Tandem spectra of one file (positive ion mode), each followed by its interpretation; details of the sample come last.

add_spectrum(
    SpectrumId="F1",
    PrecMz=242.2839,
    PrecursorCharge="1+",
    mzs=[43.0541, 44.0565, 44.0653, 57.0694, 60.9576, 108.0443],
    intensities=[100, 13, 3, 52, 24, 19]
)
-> Ion formula C16H36N+; adduct and structure open. Likely class: Organonitrogen compounds. (p = 1.00). Elutes at 295 s.
Peak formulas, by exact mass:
  43.0541 C3H7+
  57.0694 C4H9+

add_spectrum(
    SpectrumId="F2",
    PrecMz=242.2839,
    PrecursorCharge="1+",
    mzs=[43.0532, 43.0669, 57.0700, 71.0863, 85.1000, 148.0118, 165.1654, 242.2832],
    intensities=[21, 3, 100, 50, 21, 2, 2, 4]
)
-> Ion formula C16H36N+; adduct and structure open. Likely class: Organonitrogen compounds. (p = 1.00). Elutes at 296 s.
Peak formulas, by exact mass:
  43.0532 C3H7+
  57.0700 C4H9+
  71.0863 C5H11+
  85.1000 C6H13+
  242.2832 C16H36N+ precursor

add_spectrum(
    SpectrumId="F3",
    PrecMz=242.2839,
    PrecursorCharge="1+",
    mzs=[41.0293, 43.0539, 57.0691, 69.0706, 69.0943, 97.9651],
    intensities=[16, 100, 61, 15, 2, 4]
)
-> Ion formula C16H36N+; adduct and structure open. Likely class: Organonitrogen compounds. (p = 1.00). Elutes at 296 s.
Peak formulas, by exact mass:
  43.0539 C3H7+
  57.0691 C4H9+
  69.0706 C5H9+

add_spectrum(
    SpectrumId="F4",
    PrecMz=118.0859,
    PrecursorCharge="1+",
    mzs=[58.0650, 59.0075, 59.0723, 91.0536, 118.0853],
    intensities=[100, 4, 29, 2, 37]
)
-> Ion formula C5H12NO2+; adduct and structure open. Likely class: Carboxylic acids and derivatives. (p = 1.00). Elutes at 297 s.
Peak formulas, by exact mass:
  58.0650 C3H8N+
  118.0853 C5H12NO2+ precursor

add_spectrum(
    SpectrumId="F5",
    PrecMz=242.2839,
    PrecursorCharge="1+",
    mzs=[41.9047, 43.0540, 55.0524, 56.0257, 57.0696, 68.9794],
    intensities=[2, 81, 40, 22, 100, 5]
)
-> Ion formula C16H36N+; adduct and structure open. Likely class: Organonitrogen compounds. (p = 1.00). Elutes at 298 s.
Peak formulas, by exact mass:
  43.0540 C3H7+
  57.0696 C4H9+

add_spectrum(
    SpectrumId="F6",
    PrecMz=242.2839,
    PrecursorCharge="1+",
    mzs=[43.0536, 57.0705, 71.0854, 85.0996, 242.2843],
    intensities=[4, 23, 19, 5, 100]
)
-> Ion formula C16H36N+; adduct and structure open. Likely class: Organonitrogen compounds. (p = 1.00). Elutes at 301 s.
Peak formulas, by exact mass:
  43.0536 C3H7+
  57.0705 C4H9+
  71.0854 C5H11+
  242.2843 C16H36N+ precursor

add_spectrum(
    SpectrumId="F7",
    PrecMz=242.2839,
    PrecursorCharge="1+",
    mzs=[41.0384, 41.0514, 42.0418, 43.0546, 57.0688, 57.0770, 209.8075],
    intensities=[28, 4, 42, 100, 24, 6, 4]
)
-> Ion formula C16H36N+; adduct and structure open. Likely class: Organonitrogen compounds. (p = 1.00). Elutes at 301 s.
Peak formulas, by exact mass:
  41.0384 C3H5+
  43.0546 C3H7+
  57.0688 C4H9+

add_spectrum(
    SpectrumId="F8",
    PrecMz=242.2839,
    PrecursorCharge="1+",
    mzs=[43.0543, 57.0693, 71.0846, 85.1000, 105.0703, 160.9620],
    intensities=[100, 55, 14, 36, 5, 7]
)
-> Ion formula C16H36N+; adduct and structure open. Likely class: Organonitrogen compounds. (p = 1.00). Elutes at 304 s.
Peak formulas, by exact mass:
  43.0543 C3H7+
  57.0693 C4H9+
  71.0846 C5H11+
  85.1000 C6H13+

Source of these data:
Organism: Thapsia garganica
Preparation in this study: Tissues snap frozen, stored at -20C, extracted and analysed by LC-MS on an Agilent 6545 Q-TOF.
Data set: Thapsia Chemical Defense
MassIVE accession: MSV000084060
